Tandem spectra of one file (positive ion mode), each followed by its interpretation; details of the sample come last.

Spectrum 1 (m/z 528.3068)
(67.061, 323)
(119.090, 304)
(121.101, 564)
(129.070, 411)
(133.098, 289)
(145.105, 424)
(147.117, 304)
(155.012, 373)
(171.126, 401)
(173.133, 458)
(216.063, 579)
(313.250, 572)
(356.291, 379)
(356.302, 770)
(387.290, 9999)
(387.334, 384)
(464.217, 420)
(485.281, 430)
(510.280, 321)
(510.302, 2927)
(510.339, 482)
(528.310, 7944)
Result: Lipid: LPE 22:5 (C27H46NO7P, [M+H]+). tR 477 s.
Annotated peaks: 528.310 precursor; 510.302 C27H45NO6P+ (H2O lost); 387.290 C25H39O3+; 216.063 C5H15NO6P+; 173.133 C13H17+; 129.070 C10H9+; 121.101 C9H13+

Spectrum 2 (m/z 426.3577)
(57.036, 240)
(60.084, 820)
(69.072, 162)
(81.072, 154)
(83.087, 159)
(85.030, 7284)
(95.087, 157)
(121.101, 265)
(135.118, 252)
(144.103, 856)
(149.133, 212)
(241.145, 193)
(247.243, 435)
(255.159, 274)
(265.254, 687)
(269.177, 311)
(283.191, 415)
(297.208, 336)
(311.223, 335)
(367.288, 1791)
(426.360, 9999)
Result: [M+H]+ of CAR 18:1, C25H47NO4; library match, given at the level the spectrum supports. Belongs to acylcarnitine. tR 473 s.
Annotated peaks: 426.360 precursor; 367.288 C22H39O4+ (C3H9N lost); 311.223 C18H31O4+; 297.208 C17H29O4+; 283.191 C16H27O4+; 269.177 C15H25O4+; 265.254 C18H33O+; 255.159 C14H23O4+; 247.243 C18H31+; 144.103 C7H14NO2+; 135.118 C10H15+; 121.101 C9H13+; 95.087 C7H11+; 85.030 C4H5O2+; 83.087 C6H11+

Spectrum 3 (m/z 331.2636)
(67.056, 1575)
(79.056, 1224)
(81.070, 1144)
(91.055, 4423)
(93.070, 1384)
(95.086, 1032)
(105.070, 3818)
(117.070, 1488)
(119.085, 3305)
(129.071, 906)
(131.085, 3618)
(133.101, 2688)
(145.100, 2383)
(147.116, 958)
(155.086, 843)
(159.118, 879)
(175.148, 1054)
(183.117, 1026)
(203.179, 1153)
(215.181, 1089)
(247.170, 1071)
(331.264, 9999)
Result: Composition C22H35O2+; not identified further. Likely class: Fatty Acyls. (p = 1.00). tR 477 s.
Annotated peaks: 331.264 precursor; 247.170 C16H23O2+ (C6H12 lost); 215.181 C16H23+; 203.179 C15H23+; 175.148 C13H19+; 159.118 C12H15+; 155.086 C12H11+; 147.116 C11H15+; 133.101 C10H13+; 131.085 C10H11+; 129.071 C10H9+; 119.085 C9H11+; 117.070 C9H9+; 105.070 C8H9+; 95.086 C7H11+; 93.070 C7H9+; 91.055 C7H7+; 81.070 C6H9+

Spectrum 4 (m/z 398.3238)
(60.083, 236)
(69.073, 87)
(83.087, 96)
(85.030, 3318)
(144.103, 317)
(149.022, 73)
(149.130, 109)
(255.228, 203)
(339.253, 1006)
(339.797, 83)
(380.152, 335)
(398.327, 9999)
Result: Fragments are those of a acylcarnitine. Mass fits CAR 16:1, C23H43NO4, as [M+H]+. tR 453 s.
Annotated peaks: 398.327 precursor; 339.253 C20H35O4+ (C3H9N lost); 144.103 C7H14NO2+; 85.030 C4H5O2+

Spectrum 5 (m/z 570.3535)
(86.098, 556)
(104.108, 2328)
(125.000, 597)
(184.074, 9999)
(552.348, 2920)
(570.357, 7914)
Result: Level 3: LPC 22:5 | C30H52NO7P | [M+H]+. tR 473 s.
Annotated peaks: 570.357 precursor; 552.348 C30H51NO6P+ (H2O lost); 184.074 C5H15NO4P+; 125.000 C2H6O4P+; 104.108 C5H14NO+; 86.098 C5H12N+

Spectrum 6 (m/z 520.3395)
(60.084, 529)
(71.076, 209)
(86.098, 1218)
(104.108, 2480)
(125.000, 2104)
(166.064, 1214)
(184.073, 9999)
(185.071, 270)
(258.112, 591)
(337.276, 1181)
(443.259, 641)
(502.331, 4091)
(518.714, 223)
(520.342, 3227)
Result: [M+H]+ of LPC 18:2, C26H50NO7P (rule-based lipid annotation). tR 467 s.
Annotated peaks: 520.342 precursor; 502.331 C26H49NO6P+ (H2O lost); 443.259 C23H40O6P+ (C3H11NO lost); 337.276 C21H37O3+; 184.073 C5H15NO4P+; 166.064 C5H13NO3P+; 125.000 C2H6O4P+; 104.108 C5H14NO+; 86.098 C5H12N+

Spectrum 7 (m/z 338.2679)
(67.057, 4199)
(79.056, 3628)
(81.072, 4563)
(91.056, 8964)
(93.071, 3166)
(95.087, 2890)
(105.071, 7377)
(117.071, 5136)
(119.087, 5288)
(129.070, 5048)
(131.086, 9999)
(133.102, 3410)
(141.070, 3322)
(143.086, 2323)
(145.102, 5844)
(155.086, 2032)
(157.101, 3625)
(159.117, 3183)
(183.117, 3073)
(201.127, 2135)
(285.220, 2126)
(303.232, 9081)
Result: Composition C20H36NO3+; not identified further. (p = 0.94). tR 451 s.
Annotated peaks: 303.232 C20H31O2+ (H2O + NH3 lost); 183.117 C14H15+; 159.117 C12H15+; 157.101 C12H13+; 155.086 C12H11+; 145.102 C11H13+; 143.086 C11H11+; 141.070 C11H9+; 133.102 C10H13+; 131.086 C10H11+; 129.070 C10H9+; 119.087 C9H11+; 117.071 C9H9+; 105.071 C8H9+; 95.087 C7H11+; 93.071 C7H9+; 91.056 C7H7+; 81.072 C6H9+; 79.056 C6H7+

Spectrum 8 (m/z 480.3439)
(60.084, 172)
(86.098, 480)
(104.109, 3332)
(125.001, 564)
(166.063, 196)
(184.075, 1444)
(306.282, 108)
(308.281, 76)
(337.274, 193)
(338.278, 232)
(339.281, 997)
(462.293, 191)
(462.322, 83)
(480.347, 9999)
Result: Composition C24H51NO6P+; not identified further. Likely class: Glycerophospholipids. (p = 1.00). tR 473 s.
Annotated peaks: 480.347 precursor; 337.274 C21H37O3+; 184.075 C5H15NO4P+; 166.063 C5H13NO3P+; 125.001 C2H6O4P+; 104.109 C5H14NO+; 86.098 C5H12N+

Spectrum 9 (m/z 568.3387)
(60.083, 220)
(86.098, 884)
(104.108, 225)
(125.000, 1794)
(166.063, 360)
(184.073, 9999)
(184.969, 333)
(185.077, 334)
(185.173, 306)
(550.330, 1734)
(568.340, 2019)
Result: [M+H]+ of LPC 22:6, C30H50NO7P (rule-based lipid annotation). tR 450 s.
Annotated peaks: 568.340 precursor; 550.330 C30H49NO6P+ (H2O lost); 184.073 C5H15NO4P+; 125.000 C2H6O4P+; 86.098 C5H12N+

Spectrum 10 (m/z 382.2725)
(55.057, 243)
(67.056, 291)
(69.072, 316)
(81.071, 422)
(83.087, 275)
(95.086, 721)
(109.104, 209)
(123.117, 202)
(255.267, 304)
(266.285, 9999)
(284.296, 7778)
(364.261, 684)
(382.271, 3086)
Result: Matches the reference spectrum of SPBP 18:0;O2: C18H40NO5P, ion [M+H]+. Compound class: sphingoid base phosphate. tR 476 s.
Annotated peaks: 382.271 precursor; 364.261 C18H39NO4P+ (H2O lost); 284.296 C18H38NO+ (H3PO4 lost); 255.267 C17H35O+; 95.086 C7H11+; 81.071 C6H9+

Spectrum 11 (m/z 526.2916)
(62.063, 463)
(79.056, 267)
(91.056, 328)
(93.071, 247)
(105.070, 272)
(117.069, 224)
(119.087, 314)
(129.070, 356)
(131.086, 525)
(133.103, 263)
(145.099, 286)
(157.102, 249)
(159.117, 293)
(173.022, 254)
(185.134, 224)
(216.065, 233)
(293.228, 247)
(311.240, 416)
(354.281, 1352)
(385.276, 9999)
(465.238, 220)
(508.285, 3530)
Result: Lipid: LPE 22:6 (C27H44NO7P, [M+H]+). tR 462 s.
Annotated peaks: 508.285 C27H43NO6P+ (H2O lost); 385.276 C25H37O3+; 311.240 C22H31O+; 131.086 C10H11+

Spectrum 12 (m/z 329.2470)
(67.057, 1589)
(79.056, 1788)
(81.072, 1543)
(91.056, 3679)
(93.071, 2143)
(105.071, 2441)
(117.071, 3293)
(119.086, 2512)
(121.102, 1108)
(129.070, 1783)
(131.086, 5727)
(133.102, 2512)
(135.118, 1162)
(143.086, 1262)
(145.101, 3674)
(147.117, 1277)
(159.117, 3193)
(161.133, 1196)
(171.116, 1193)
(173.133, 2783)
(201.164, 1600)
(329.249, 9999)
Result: Composition C22H33O2+; not identified further. (p = 1.00). tR 453 s.
Annotated peaks: 329.249 precursor; 201.164 C15H21+; 173.133 C13H17+; 171.116 C13H15+; 161.133 C12H17+; 159.117 C12H15+; 147.117 C11H15+; 145.101 C11H13+; 143.086 C11H11+; 135.118 C10H15+; 133.102 C10H13+; 131.086 C10H11+; 129.070 C10H9+; 121.102 C9H13+; 119.086 C9H11+; 117.071 C9H9+; 105.071 C8H9+; 93.071 C7H9+; 91.056 C7H7+; 79.056 C6H7+

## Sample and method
Species: Homo sapiens
MS platform: Q-Tof Premier
Study design: Serum metabolomics of human samples analysed by LC-MS on a Q-Tof Premier.
Material: serum
Method: Q-Tof Premier
Study: serum metabolomics
